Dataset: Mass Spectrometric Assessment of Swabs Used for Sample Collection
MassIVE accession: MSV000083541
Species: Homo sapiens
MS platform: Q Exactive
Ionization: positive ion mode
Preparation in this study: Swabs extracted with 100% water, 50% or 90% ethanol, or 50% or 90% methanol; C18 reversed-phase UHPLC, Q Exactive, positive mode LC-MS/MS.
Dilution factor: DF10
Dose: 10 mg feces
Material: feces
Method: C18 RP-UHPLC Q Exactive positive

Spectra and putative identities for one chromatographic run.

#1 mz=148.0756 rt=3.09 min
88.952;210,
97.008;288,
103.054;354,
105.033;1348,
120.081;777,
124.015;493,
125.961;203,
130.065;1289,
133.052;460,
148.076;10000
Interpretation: Ion C9H10NO+, likely [M+H]+ of C9H9NO; structure open. Class: Indoles and derivatives.
Possible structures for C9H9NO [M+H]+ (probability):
  3-methyl-1H-indol-2-ol, Cc1c(O)[nH]c2ccccc12 (0.20)
  not listed (0.80)
Peak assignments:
  103.054 C8H7+ (loss of CH3NO)
  105.033 C7H5O+ (loss of C2H5N)
  120.081 C8H10N+ (loss of CO)
  130.065 C9H8N+ (loss of H2O)
  133.052 C8H7NO+•
  148.076 C9H10NO+ (precursor)

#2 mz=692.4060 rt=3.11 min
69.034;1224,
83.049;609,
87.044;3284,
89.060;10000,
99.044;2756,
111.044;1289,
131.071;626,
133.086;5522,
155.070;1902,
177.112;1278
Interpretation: Ion C30H62NO16+, likely [M+NH4]+ of C30H58O16; structure open.
Peak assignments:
  69.034 C4H5O+
  83.049 C5H7O+
  87.044 C4H7O2+
  89.060 C4H9O2+
  99.044 C5H7O2+
  111.044 C6H7O2+
  131.071 C6H11O3+
  133.086 C6H13O3+
  155.070 C8H11O3+
  177.112 C8H17O4+

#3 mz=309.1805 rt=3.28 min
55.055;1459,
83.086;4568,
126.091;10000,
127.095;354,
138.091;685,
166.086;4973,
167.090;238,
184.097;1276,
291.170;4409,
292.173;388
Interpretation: Formula only (level 4): C16H24N2O4, [M+H]+.
Peak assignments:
  55.055 C4H7+
  83.086 C6H11+
  126.091 C7H12NO+
  138.091 C8H12NO+
  166.086 C9H12NO2+
  184.097 C9H14NO3+
  291.170 C16H23N2O3+ (loss of H2O)

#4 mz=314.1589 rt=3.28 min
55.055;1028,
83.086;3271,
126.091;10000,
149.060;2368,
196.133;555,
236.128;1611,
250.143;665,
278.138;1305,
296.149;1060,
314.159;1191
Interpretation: Ion formula C15H24NO6+; adduct and structure open.
Peak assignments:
  55.055 C4H7+
  83.086 C6H11+
  126.091 C7H12NO+
  149.060 C9H9O2+
  196.133 C11H18NO2+
  236.128 C13H18NO3+ (loss of C2H6O3)
  250.143 C14H20NO3+ (loss of CH2O2 + H2O)
  278.138 C15H20NO4+ (loss of 2 H2O)
  296.149 C15H22NO5+ (loss of H2O)
  314.159 C15H24NO6+ (precursor)

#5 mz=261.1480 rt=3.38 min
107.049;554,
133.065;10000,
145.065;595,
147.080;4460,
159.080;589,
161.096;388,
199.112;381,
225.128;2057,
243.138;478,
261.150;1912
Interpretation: Ion formula C16H21O3+; adduct and structure open.
Peak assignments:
  107.049 C7H7O+
  133.065 C9H9O+
  145.065 C10H9O+
  147.080 C10H11O+
  159.080 C11H11O+
  225.128 C16H17O+ (loss of 2 H2O)
  243.138 C16H19O2+ (loss of H2O)
  261.150 C16H21O3+ (precursor)

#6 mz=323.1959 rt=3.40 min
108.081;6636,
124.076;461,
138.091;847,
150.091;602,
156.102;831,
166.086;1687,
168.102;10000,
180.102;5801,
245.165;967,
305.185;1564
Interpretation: Ion formula probably C17H27N2O4+.
Peak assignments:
  108.081 C7H10N+
  124.076 C7H10NO+
  138.091 C8H12NO+
  150.091 C9H12NO+
  156.102 C8H14NO2+
  166.086 C9H12NO2+
  168.102 C9H14NO2+
  180.102 C10H14NO2+
  245.165 C15H21N2O+ (loss of C2H6O3)
  305.185 C17H25N2O3+ (loss of H2O)

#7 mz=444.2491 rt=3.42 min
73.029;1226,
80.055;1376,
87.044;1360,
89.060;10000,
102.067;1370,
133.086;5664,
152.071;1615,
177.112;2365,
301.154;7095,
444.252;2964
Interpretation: Ion formula C24H34N3O5+; adduct and structure open.
Peak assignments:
  73.029 C3H5O2+
  87.044 C4H7O2+
  152.071 C8H10NO2+
  301.154 C17H21N2O3+
  444.252 C24H34N3O5+ (precursor)

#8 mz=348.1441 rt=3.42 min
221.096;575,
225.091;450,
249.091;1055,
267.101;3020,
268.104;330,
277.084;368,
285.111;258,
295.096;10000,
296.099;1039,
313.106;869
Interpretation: Ion formula C18H22NO6+; adduct and structure open.
Peak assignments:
  221.096 C16H13O+
  225.091 C15H13O2+
  249.091 C17H13O2+ (loss of CH9NO4)
  267.101 C17H15O3+ (loss of CH7NO3)
  295.096 C18H15O4+ (loss of 2 H2O + NH3)
  313.106 C18H17O5+ (loss of H2O + NH3)

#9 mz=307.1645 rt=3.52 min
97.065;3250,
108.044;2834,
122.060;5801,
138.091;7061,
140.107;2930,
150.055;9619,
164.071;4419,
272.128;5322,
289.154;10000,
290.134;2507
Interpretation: Ion formula C16H23N2O4+; adduct and structure open.
Peak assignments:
  97.065 C6H9O+
  108.044 C6H6NO+
  122.060 C7H8NO+
  138.091 C8H12NO+
  140.107 C8H14NO+
  150.055 C8H8NO2+
  164.071 C9H10NO2+
  272.128 C16H18NO3+ (loss of H2O + NH3)
  289.154 C16H21N2O3+ (loss of H2O)

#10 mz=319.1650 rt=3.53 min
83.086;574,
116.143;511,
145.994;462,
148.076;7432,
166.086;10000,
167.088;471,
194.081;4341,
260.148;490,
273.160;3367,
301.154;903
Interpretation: Ion C17H23N2O4+, likely [M+H]+ of C17H22N2O4; structure open.
Peak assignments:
  83.086 C6H11+
  116.143 C7H18N+
  148.076 C9H10NO+
  166.086 C9H12NO2+
  194.081 C10H12NO3+
  273.160 C16H21N2O2+ (loss of CH2O2)
  301.154 C17H21N2O3+ (loss of H2O)

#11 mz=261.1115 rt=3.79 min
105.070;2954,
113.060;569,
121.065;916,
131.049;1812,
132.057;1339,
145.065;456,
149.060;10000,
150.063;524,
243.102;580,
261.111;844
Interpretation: Ion formula C15H17O4+; adduct and structure open. Class: Prenol lipids.
Peak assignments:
  105.070 C8H9+
  113.060 C6H9O2+
  121.065 C8H9O+
  131.049 C9H7O+
  132.057 C9H8O+•
  145.065 C10H9O+
  149.060 C9H9O2+
  243.102 C15H15O3+ (loss of H2O)
  261.111 C15H17O4+ (precursor)

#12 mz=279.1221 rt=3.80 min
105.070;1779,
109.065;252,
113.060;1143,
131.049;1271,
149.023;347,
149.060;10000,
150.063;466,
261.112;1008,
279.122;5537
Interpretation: Ion C15H19O5+, likely [M+H]+ of C15H18O5; structure open.
Possible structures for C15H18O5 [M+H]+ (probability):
  CC(CC(=O)CC(C)c1ccc(C(=O)O)cc1)C(=O)O (in silico) (0.15)
  not listed (0.85)
Peak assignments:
  105.070 C8H9+
  113.060 C6H9O2+
  131.049 C9H7O+
  149.060 C9H9O2+
  261.112 C15H17O4+ (loss of H2O)
  279.122 C15H19O5+ (precursor)

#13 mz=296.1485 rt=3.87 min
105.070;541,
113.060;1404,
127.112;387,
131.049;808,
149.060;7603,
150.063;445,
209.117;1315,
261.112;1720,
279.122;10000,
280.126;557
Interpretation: Ion C15H22NO5+, likely [M+NH4]+ of C15H18O5; structure open.
Possible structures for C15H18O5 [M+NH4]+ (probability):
  CC(CC(=O)CC(C)c1ccc(C(=O)O)cc1)C(=O)O (in silico) (0.12)
  not listed (0.88)
Peak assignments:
  105.070 C8H9+
  113.060 C6H9O2+
  131.049 C9H7O+
  149.060 C9H9O2+
  209.117 C12H17O3+ (loss of C3H5NO2)
  261.112 C15H17O4+ (loss of H2O + NH3)
  279.122 C15H19O5+ (loss of NH3)

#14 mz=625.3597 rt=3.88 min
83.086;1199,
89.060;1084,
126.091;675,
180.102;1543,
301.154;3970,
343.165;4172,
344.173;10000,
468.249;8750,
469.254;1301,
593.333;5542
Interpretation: Ion C34H49N4O7+, likely [M+H]+ of C34H48N4O7; structure open. Class: Tetrapyrroles and derivatives.
Peak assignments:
  83.086 C6H11+
  126.091 C7H12NO+
  180.102 C10H14NO2+
  301.154 C17H21N2O3+
  343.165 C19H23N2O4+
  344.173 C19H24N2O4+•
  468.249 C26H34N3O5+
  593.333 C33H45N4O6+ (loss of CH4O)

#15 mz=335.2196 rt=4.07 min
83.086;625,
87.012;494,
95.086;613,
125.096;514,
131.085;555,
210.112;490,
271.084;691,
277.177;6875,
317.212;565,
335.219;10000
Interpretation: Ion C18H32NaO4+, likely [M+Na]+ of C18H32O4; structure open.
Peak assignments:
  83.086 C6H11+
  95.086 C7H11+
  125.096 C8H13O+
  131.085 C10H11+
  277.177 C15H26NaO3+ (loss of C3H6O)
  335.219 C18H32NaO4+ (precursor)

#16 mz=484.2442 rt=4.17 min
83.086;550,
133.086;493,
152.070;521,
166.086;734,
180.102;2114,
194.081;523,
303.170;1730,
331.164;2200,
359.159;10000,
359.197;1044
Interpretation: Ion C26H34N3O6+, likely [M+H]+ of C26H33N3O6; structure open. Class: Tetrapyrroles and derivatives.
Peak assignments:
  83.086 C6H11+
  152.070 C8H10NO2+
  166.086 C9H12NO2+
  180.102 C10H14NO2+
  194.081 C10H12NO3+
  303.170 C17H23N2O3+
  331.164 C18H23N2O4+
  359.159 C19H23N2O5+
  359.197 C20H27N2O4+

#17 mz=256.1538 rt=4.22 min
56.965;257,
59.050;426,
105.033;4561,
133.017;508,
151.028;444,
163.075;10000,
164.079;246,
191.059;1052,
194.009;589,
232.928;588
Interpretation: Ion formula C13H22NO4+; adduct and structure open. Another ion of the same compound would help confirm this.
Peak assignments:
  59.050 C3H7O+
  105.033 C7H5O+
  163.075 C10H11O2+ (loss of C3H11NO2)

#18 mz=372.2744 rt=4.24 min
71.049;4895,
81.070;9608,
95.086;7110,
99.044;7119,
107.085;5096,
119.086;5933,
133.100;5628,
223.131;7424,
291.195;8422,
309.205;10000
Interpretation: Ion formula C20H38NO5+; adduct and structure open. Class: Fatty Acyls.
Peak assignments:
  71.049 C4H7O+
  81.070 C6H9+
  95.086 C7H11+
  99.044 C5H7O2+
  107.085 C8H11+
  119.086 C9H11+
  133.100 C10H13+
  291.195 C18H27O3+ (loss of C2H11NO2)
  309.205 C18H29O4+ (loss of C2H9NO)

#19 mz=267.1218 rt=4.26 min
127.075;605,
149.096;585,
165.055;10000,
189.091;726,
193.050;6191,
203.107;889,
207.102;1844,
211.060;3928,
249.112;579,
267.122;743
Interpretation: Ion formula C14H19O5+; adduct and structure open.
Peak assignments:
  127.075 C7H11O2+
  149.096 C10H13O+
  165.055 C9H9O3+
  189.091 C12H13O2+ (loss of C2H6O3)
  193.050 C10H9O4+ (loss of C4H10O)
  203.107 C13H15O2+ (loss of CH2O2 + H2O)
  207.102 C12H15O3+ (loss of C2H4O2)
  211.060 C10H11O5+ (loss of C4H8)
  249.112 C14H17O4+ (loss of H2O)
  267.122 C14H19O5+ (precursor)

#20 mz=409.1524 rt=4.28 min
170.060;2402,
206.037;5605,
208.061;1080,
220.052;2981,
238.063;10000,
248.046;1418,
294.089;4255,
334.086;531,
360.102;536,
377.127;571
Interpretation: Putatively amlodipine (C20H25ClN2O5, [M+H]+): c1ccc(Cl)c(C2C(C(=O)OC)=C(C)NC(COCCN)=C2C(=O)OCC)c1.
Peak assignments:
  170.060 C11H8NO+
  206.037 C11H9ClNO+
  208.061 C10H10NO4+
  220.052 C12H11ClNO+
  238.063 C12H13ClNO2+
  248.046 C13H11ClNO2+
  294.089 C15H17ClNO3+
  334.086 C17H17ClNO4+ (loss of C3H9NO)
  377.127 C19H22ClN2O4+ (loss of CH4O)

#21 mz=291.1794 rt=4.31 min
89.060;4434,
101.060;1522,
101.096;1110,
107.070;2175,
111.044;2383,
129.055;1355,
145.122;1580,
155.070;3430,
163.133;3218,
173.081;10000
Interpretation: Ion C14H27O6+, likely [M+H]+ of C14H26O6; structure open.
Possible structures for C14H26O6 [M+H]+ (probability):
  6-[2-(2-butoxyethoxy)ethoxy]-6-oxohexanoic acid, CCCCOCCOCCOC(=O)CCCCC(=O)O (0.46)
  not listed (0.54)
Peak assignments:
  89.060 C4H9O2+
  101.060 C5H9O2+
  101.096 C6H13O+
  107.070 C4H11O3+
  111.044 C6H7O2+
  129.055 C6H9O3+
  145.122 C8H17O2+
  155.070 C8H11O3+
  163.133 C8H19O3+
  173.081 C8H13O4+

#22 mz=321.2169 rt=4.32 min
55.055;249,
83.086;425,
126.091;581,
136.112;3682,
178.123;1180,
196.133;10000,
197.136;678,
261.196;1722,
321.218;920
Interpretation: Ion formula probably C18H29N2O3+.
Peak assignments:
  83.086 C6H11+
  126.091 C7H12NO+
  136.112 C9H14N+
  178.123 C11H16NO+
  196.133 C11H18NO2+
  261.196 C16H25N2O+ (loss of C2H4O2)
  321.218 C18H29N2O3+ (precursor)

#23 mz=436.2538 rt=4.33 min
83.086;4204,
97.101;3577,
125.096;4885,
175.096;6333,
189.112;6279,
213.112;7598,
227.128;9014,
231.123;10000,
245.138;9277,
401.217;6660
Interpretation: Ion formula C20H38NO9+; adduct and structure open. Class: Glycerolipids.
Peak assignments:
  83.086 C6H11+
  97.101 C7H13+
  125.096 C8H13O+
  175.096 C8H15O4+
  189.112 C9H17O4+
  213.112 C11H17O4+
  227.128 C12H19O4+
  231.123 C11H19O5+
  245.138 C12H21O5+
  401.217 C20H33O8+ (loss of H2O + NH3)

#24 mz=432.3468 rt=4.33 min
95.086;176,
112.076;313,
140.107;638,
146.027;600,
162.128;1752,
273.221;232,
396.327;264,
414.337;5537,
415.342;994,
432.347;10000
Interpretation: Ion C27H46NO3+, likely [M+H]+ of C27H45NO3; structure open.
Peak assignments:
  112.076 C6H10NO+
  140.107 C8H14NO+
  162.128 C11H16N+
  273.221 C19H29O+
  396.327 C27H42NO+ (loss of 2 H2O)
  414.337 C27H44NO2+ (loss of H2O)
  432.347 C27H46NO3+ (precursor)

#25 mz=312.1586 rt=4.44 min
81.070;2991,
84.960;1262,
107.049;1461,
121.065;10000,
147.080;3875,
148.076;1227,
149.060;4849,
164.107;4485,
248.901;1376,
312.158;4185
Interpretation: Ion formula C19H22NO3+; adduct and structure open.
Peak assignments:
  81.070 C6H9+
  107.049 C7H7O+
  121.065 C8H9O+
  147.080 C10H11O+
  148.076 C9H10NO+
  149.060 C9H9O2+
  164.107 C10H14NO+
  312.158 C19H22NO3+ (precursor)

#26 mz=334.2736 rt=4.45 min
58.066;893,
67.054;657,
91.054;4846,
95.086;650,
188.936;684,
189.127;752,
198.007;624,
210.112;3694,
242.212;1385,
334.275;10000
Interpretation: Ion C21H36NO2+, likely [M]+ of C21H36NO2; structure open.
Possible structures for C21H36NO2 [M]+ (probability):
  C[N+](C)(CCCCCCCCCCCC(=O)O)Cc1ccccc1 (in silico) (0.22)
  not listed (0.78)
Peak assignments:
  58.066 C3H8N+
  67.054 C5H7+
  91.054 C7H7+
  95.086 C7H11+
  189.127 C13H17O+
  242.212 C14H28NO2+ (loss of C7H8)
  334.275 C21H36NO2+ (precursor)

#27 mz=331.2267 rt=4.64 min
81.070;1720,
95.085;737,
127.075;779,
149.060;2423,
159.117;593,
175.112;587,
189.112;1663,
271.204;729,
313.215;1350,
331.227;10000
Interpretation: Ion formula C21H31O3+; adduct and structure open.
Possible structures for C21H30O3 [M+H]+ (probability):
  Trestolone acetate, CC(=O)OC1CCC2C3C(C)CC4=CC(=O)CCC4C3CCC12C (0.25)
  CC(=O)OC1=CCC2C3CC=C4CC(O)CCC4(C)C3CCC12C (0.15)
  CC(=O)OC1CCC2(C)C(=CC(=O)C3C4CCCC4(C)CCC32)C1 (0.10)
  Dehydroepiandrosterone acetate, CC(=O)OC1CCC2(C)C(=CCC3C4CCC(=O)C4(C)CCC32)C1 (0.09)
  4beta,5beta-Epoxypregnane-3,20-dione, CC(=O)C1CCC2C3CCC45OC4C(=O)CCC5(C)C3CCC12C (0.08)
  not listed (0.33)
Peak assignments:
  81.070 C6H9+
  95.085 C7H11+
  127.075 C7H11O2+
  149.060 C9H9O2+
  159.117 C12H15+
  175.112 C12H15O+
  271.204 C19H27O+ (loss of C2H4O2)
  313.215 C21H29O2+ (loss of H2O)
  331.227 C21H31O3+ (precursor)

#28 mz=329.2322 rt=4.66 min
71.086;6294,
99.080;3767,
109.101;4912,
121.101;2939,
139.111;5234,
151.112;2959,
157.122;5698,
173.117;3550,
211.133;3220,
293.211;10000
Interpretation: Ion C18H33O5+, likely [M+H]+ of C18H32O5; structure open.
Peak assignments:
  71.086 C5H11+
  99.080 C6H11O+
  109.101 C8H13+
  121.101 C9H13+
  139.111 C9H15O+
  151.112 C10H15O+
  157.122 C9H17O2+
  173.117 C9H17O3+
  211.133 C12H19O3+
  293.211 C18H29O3+ (loss of 2 H2O)

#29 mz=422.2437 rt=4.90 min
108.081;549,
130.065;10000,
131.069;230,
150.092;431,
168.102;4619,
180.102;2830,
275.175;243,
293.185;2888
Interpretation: Ion formula C25H32N3O3+; adduct and structure open.
Peak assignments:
  108.081 C7H10N+
  130.065 C9H8N+
  150.092 C9H12NO+
  168.102 C9H14NO2+
  180.102 C10H14NO2+
  293.185 C16H25N2O3+

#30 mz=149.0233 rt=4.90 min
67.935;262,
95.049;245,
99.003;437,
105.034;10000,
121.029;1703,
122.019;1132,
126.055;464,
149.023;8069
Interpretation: Ion formula C8H5O3+; adduct and structure open.
Peak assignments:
  105.034 C7H5O+ (loss of CO2)
  121.029 C7H5O2+ (loss of CO)
  149.023 C8H5O3+ (precursor)

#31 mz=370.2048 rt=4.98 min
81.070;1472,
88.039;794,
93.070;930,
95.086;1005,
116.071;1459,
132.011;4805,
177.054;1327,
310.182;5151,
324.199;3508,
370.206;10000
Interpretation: Ion C19H32NO4S+, likely [M+H]+ of C19H31NO4S; structure open. Class: Carboxylic acids and derivatives.
Peak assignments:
  81.070 C6H9+
  88.039 C3H6NO2+
  93.070 C7H9+
  95.086 C7H11+
  116.071 C5H10NO2+
  132.011 C4H6NO2S+
  177.054 C10H9O3+
  310.182 C17H28NO2S+ (loss of C2H4O2)
  324.199 C18H30NO2S+ (loss of CH2O2)
  370.206 C19H32NO4S+ (precursor)

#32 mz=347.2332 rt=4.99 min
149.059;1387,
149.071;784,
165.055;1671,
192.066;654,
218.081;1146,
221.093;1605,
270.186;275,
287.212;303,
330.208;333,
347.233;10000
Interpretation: Ion C20H31N2O3+, likely [M+H]+ of C20H30N2O3; structure open.
Peak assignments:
  149.059 C9H9O2+
  149.071 C8H9N2O+
  165.055 C9H9O3+
  192.066 C10H10NO3+
  218.081 C12H12NO3+
  221.093 C11H13N2O3+
  270.186 C18H24NO+ (loss of C2H7NO2)
  287.212 C18H27N2O+ (loss of C2H4O2)
  330.208 C20H28NO3+ (loss of NH3)
  347.233 C20H31N2O3+ (precursor)

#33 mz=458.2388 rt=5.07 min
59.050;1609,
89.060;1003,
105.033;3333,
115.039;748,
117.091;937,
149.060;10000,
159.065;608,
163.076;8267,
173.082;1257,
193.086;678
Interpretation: Ion C22H36NO9+, likely [M+NH4]+ of C22H32O9; structure open. Class: Benzene and substituted derivatives.
Peak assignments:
  59.050 C3H7O+
  89.060 C4H9O2+
  105.033 C7H5O+
  115.039 C5H7O3+
  117.091 C6H13O2+
  149.060 C9H9O2+
  159.065 C7H11O4+
  163.076 C10H11O2+
  173.082 C8H13O4+
  193.086 C11H13O3+

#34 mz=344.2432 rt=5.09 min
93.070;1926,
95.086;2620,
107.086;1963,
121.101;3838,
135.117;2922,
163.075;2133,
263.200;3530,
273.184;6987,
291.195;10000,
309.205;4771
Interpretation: Ion C18H34NO5+, likely [M+NH4]+ of C18H30O5; structure open.
Peak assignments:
  93.070 C7H9+
  95.086 C7H11+
  107.086 C8H11+
  121.101 C9H13+
  135.117 C10H15+
  163.075 C10H11O2+
  263.200 C17H27O2+ (loss of CH7NO3)
  273.184 C18H25O2+ (loss of H9NO3)
  291.195 C18H27O3+ (loss of 2 H2O + NH3)
  309.205 C18H29O4+ (loss of H2O + NH3)

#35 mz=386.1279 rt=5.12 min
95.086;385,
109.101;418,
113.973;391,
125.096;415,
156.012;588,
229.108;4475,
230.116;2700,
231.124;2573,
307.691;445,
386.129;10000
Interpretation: Ion C18H20N5O3S+, likely [M+H]+ of C18H19N5O3S; structure open. Class: Benzene and substituted derivatives.
Possible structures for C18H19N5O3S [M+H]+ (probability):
  Nc1ccc(S(=O)(=O)Nc2nc3ccccc3nc2N2CCOCC2)cc1 (0.11)
  not listed (0.89)
Peak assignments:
  95.086 C7H11+
  109.101 C8H13+
  125.096 C8H13O+
  156.012 C6H6NO2S+
  229.108 C12H13N4O+
  230.116 C12H14N4O+•
  231.124 C12H15N4O+
  386.129 C18H20N5O3S+ (precursor)

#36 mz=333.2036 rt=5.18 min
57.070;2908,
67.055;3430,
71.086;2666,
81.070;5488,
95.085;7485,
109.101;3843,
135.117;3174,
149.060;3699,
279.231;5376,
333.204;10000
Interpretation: Ion C18H30NaO4+, likely [M+Na]+ of C18H30O4; structure open.
Peak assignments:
  57.070 C4H9+
  67.055 C5H7+
  71.086 C5H11+
  81.070 C6H9+
  95.085 C7H11+
  109.101 C8H13+
  135.117 C10H15+
  149.060 C9H9O2+
  333.204 C18H30NaO4+ (precursor)

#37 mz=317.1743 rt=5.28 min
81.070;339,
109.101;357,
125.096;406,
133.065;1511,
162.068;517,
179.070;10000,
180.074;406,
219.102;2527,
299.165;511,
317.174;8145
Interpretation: Ion C19H25O4+, likely [M+H]+ of C19H24O4; structure open.
Peak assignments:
  125.096 C8H13O+
  133.065 C9H9O+
  179.070 C10H11O3+
  219.102 C13H15O3+ (loss of C6H10O)
  299.165 C19H23O3+ (loss of H2O)
  317.174 C19H25O4+ (precursor)

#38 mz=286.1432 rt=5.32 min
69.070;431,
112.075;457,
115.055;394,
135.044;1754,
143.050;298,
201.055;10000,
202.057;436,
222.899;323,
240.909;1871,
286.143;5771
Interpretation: [M+H]+, C17H19NO3, C(=CC=Cc1ccc2c(c1)OCO2)C(=O)N1CCCCC1, Piperine [level 2].
Peak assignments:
  112.075 C6H10NO+
  115.055 C9H7+
  135.044 C8H7O2+
  143.050 C10H7O+
  201.055 C12H9O3+ (loss of C5H11N)
  286.143 C17H20NO3+ (precursor)
